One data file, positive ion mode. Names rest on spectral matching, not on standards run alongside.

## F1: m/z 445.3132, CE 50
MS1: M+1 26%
62.0755(84) / 70.0651(96) [C4H8N+] / 73.1052(83)
84.0807(999) [C5H10N+] / 86.0965(133) [C5H12N+] / 129.1023(856) [C6H13N2O+]
130.0864(189) [C6H12NO2+] / 147.1127(92) [C6H15N2O2+] / 186.1235(131) [C8H16N3O2+]
223.0459(80) [C8H7N4O4+] / 301.2739(73)
Assignment: Likely formula C20H40N6O5 ([M+H]+, ion C20H41N6O5+). Likely class: Polypeptides. Estimated probability 0.98. RT 893 s.
Possible structures for C20H40N6O5 [M+H]+ (probability): CC(C)CC(NC(=O)CNC(=O)C(N)CCCCN)C(=O)NC(CCCCN)C(=O)O (in silico), p=6%; CC(C)CC(NC(=O)C(CCCCN)NC(=O)CN)C(=O)NC(CCCCN)C(=O)O (in silico), p=5%; not listed, p=89%

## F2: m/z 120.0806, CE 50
56.0494(147) [C3H6N+] / 74.0600(160) / 77.0386(34) [C6H5+]
91.0542(57) [C7H7+] / 93.0697(111) [C7H9+] / 102.0547(19)
103.0541(575) [C8H7+] / 120.0806(999) [C8H10N+ (precursor)]
Assignment: The ion is C8H10N+. Possibly formed in the source. Estimated probability 1.00. RT 893 s.

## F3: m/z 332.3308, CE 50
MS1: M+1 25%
58.0650(388) [C3H8N+] / 74.9879(32) / 83.0748(31)
84.0809(152) [C5H10N+] / 91.0542(999) [C7H7+] / 105.1337(33)
123.0343(39) / 129.1020(60) / 240.2686(255) [C16H34N+]
332.3318(465) [C23H42N+ (precursor)]
Assignment: The ion is C23H42N+. Likely class: Benzene and substituted derivatives. Estimated probability 1.00. RT 894 s.

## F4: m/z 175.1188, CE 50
41.0220(60) / 55.0543(53) / 60.0556(269)
70.0651(999) [C4H8N+] / 72.0807(64) [C4H10N+] / 84.0807(198)
112.0757(227) / 116.0705(83) [C5H10NO2+] / 130.0975(102) [C5H12N3O+]
Assignment: Formula C6H14N4O2, ion [M+H]+. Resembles Arginine (N=C(N)NCCCC(N)C(=O)O) but not peak for peak; possibly an isomer. Belongs to Carboxylic acids and derivatives. RT 894 s.

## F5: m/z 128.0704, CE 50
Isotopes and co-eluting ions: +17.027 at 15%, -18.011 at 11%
55.0541(292) [C4H7+] / 70.0652(100) [C4H8N+] / 82.0650(999) [C5H8N+]
100.0759(153) [C5H10NO+] / 126.1323(64) / 128.0712(327) [C6H10NO2+ (precursor)]
Assignment: The ion is C6H10NO2+. Estimated probability 1.00. RT 894 s.
Possible structures (probability): O=C(O)C1=NCCCC1 as [M+H]+, p=31%; Isoguvacine, O=C(O)C1=CCNCC1 as [M+H]+, p=7%; O=C(O)C1CCC(O)CN1 as [M+H-H2O]+, p=4%; 4-Methylene-proline, C=C1CNC(C(=O)O)C1 as [M+H]+, p=4%; not listed, p=54%

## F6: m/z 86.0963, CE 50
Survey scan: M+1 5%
41.0385(186) [C3H5+] / 42.0337(18) / 43.0541(154) [C3H7+]
44.0494(567) [C2H6N+] / 57.0571(35) / 69.0334(23)
69.0698(182) [C5H9+] / 86.0964(999) [C5H12N+ (precursor)]
Assignment: The ion is C5H12N+. Possibly formed in the source. Estimated probability 1.00. RT 894 s.

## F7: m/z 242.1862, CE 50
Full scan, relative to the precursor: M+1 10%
67.0541(227) [C5H7+] / 84.0809(999) [C5H10N+] / 85.0398(417) [C3H5N2O+]
86.0964(856) [C5H12N+] / 113.1070(359) [C6H13N2+] / 129.1022(445) [C6H13N2O+]
141.1027(642) [C7H13N2O+] / 196.0609(546) / 197.1647(323) [C11H21N2O+]
225.1602(850) [C12H21N2O2+] / 242.1872(293) [C12H24N3O2+ (precursor)]
Assignment: Likely formula C12H23N3O2 ([M+H]+, ion C12H24N3O2+). Estimated probability 0.88. RT 895 s.
Possible structures for C12H23N3O2 [M+H]+ (probability): 3-(4-aminobutyl)-6-(2-methylpropyl)piperazine-2,5-dione, CC(C)CC1NC(=O)C(CCCCN)NC1=O, p=34%; 3-(4-aminobutyl)-6-[(2S)-butan-2-yl]piperazine-2,5-dione, CCC(C)C1NC(=O)C(CCCCN)NC1=O (in silico), p=5%; not listed, p=61%

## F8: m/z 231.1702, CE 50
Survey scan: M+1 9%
56.0494(77) [C3H6N+] / 59.9292(50) / 74.0599(281) [C3H8NO+]
84.0807(999) [C5H10N+] / 86.0965(176) [C5H12N+]
Assignment: The ion is C11H23N2O3+. Estimated probability 0.97. RT 895 s.

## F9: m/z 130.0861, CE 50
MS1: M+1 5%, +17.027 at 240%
56.0494(39) / 84.0443(99) [C4H6NO+] / 84.0807(999) [C5H10N+]
130.0862(205) [C6H12NO2+ (precursor)]
Assignment: The ion is C6H12NO2+. Possibly formed in the source. Estimated probability 1.00. RT 895 s.

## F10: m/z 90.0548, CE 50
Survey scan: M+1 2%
44.0494(999) [C2H6N+] / 72.0806(35) / 90.0549(47) [C3H8NO2+ (precursor)]
Assignment: The ion is C3H8NO2+. Estimated probability 1.00. RT 895 s.
Possible structures for C3H7NO2 [M+H]+ (probability): Alanine, CC(N)C(=O)O, p=5%; Sarcosine, CNCC(=O)O, p=4%; beta-Alanine, NCCC(=O)O, p=4%; not listed, p=87%

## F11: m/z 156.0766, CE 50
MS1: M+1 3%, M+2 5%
82.0528(45) / 83.0600(141) [C4H7N2+ (piece *Cc1cnc[nH]1)] / 93.0450(86) [C5H5N2+]
95.0608(36) [C5H7N2+] / 110.0712(999) [C5H8N3+ histidine immonium] / 135.0917(32)
156.0770(66) [C6H10N3O2+ (precursor)]
Assignment: C6H9N3O2, seen as [M+H]+. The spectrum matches histidine, NC(Cc1cnc[nH]1)C(=O)O (MSI level 2). Compound class: Organic acids and derivatives / Carboxylic acids and derivatives. RT 895 s.

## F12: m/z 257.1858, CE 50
70.0651(223) [C4H8N+] / 84.0810(210) [C5H10N+] / 98.0602(263) [C5H8NO+]
98.0963(999) [C6H12N+] / 115.9882(90) / 139.0870(139) [C7H11N2O+]
162.1104(70) / 223.1453(193)
Assignment: The ion is C13H25N2O3+. Estimated probability 0.97. RT 895 s.

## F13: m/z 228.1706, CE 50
70.0652(466) [C4H8N+] / 72.0807(478) [C4H10N+] / 84.0808(599) [C5H10N+]
127.0867(703) [C6H11N2O+] / 183.1484(362) [C10H19N2O+] / 211.1439(999) [C11H19N2O2+]
Assignment: The ion is C11H22N3O2+. Estimated probability 0.97. RT 896 s.

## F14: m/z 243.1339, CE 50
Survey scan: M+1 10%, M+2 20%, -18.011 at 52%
52.0143(94) / 70.0654(155) [C4H8N+] / 75.9646(100)
84.0806(601) [C5H10N+] / 86.0965(226) [C5H12N+] / 98.0602(258) [C5H8NO+]
98.0966(999) [C6H12N+]
Assignment: The ion is C11H19N2O4+. Estimated probability 0.99. RT 896 s.

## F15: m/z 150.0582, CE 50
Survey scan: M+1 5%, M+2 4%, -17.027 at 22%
56.0494(999) [C3H6N+] / 61.0105(753) [C2H5S+] / 74.0239(98) [C2H4NO2+]
85.0285(66) [C4H5O2+] / 87.0263(109) [C4H7S+] / 102.0549(135) [C4H8NO2+]
104.0528(466) [C4H10NS+] / 133.0316(273) [C5H9O2S+]
Assignment: Methionine, C5H11NO2S, [M+H]+, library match (level 2). SMILES C(CC(N)C(=O)O)SC. RT 896 s.

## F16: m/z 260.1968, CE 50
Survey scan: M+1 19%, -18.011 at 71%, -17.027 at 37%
58.0814(38) / 84.0806(999) [C5H10N+] / 86.0962(190) [C5H12N+]
129.1026(100) [C6H13N2O+] / 130.0858(91) [C6H12NO2+] / 147.1131(115) [C6H15N2O2+]
192.9906(38)
Assignment: [M+H]+ of H-Lys-Leu-OH (C12H25N3O3); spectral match. CC(C)CC(NC(=O)C(N)CCCCN)C(=O)O Could also be Lysyl-Isoleucine (CCC(C)C(NC(=O)C(N)CCCCN)C(=O)O). Class: Carboxylic acids and derivatives. RT 896 s.

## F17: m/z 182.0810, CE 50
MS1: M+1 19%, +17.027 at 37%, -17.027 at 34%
66.9456(450) / 91.0539(626) [C7H7+ benzyl/tropylium] / 95.0492(404) [C6H7O+ (piece *c1ccc(O)cc1)]
119.0494(568) [C8H7O+] / 123.0443(538) [C7H7O2+] / 136.0755(999) [C8H10NO+ tyrosine immonium]
Assignment: C9H11NO3, seen as [M+H]+. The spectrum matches Tyrosine, NC(Cc1ccc(O)cc1)C(=O)O (MSI level 2). RT 896 s.

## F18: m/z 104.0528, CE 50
56.0494(999) [C3H6N+] / 57.0334(51) / 58.0651(122) [C3H8N+]
61.0106(672) [C2H5S+] / 74.0602(45) / 87.0437(48)
90.0278(31)
Assignment: The ion is C4H10NS+. Possibly formed in the source. Estimated probability 1.00. RT 897 s.

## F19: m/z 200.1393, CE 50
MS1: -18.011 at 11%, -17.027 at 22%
56.0496(225) [C3H6N+] / 84.0806(999) [C5H10N+] / 99.0556(249) [C4H7N2O+]
109.0499(216) / 183.1130(276) [C9H15N2O2+]
Assignment: Likely formula C9H17N3O2 ([M+H]+, ion C9H18N3O2+). Estimated probability 0.73. RT 897 s.

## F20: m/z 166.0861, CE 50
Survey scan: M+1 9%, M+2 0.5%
93.0700(31) [C7H9+] / 103.0541(181) [C8H7+] / 120.0807(999) [C8H10N+]
Assignment: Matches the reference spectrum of Phenylalanine. Formula C9H11NO2, ion [M+H]+, structure NC(Cc1ccccc1)C(=O)O. RT 897 s.

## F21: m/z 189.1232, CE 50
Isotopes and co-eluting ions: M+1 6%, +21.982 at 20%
44.0494(588) [C2H6N+] / 72.0809(622) [C4H10N+] / 73.9444(278)
86.0965(999) [C5H12N+] / 89.0359(278)
Assignment: The ion is C8H17N2O3+. Likely class: Carboxylic acids and derivatives. Possibly formed in the source. Estimated probability 0.99. RT 897 s.

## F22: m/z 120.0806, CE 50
56.0494(140) [C3H6N+] / 74.0600(158) / 77.0386(36) [C6H5+]
91.0542(60) [C7H7+] / 93.0699(121) [C7H9+] / 95.0492(17)
102.0547(36) / 103.0541(555) [C8H7+] / 120.0806(999) [C8H10N+ (precursor)]
Assignment: The ion is C8H10N+. Possibly formed in the source. Estimated probability 1.00. RT 898 s.

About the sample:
Organism or sample type: Escherichia coli
Acquired on: Thermo Orbitrap Exploris 240
Strain: clinical isolate
Dose: 4x MIC
Time: 4 h
Material: culture supernatant
Dataset: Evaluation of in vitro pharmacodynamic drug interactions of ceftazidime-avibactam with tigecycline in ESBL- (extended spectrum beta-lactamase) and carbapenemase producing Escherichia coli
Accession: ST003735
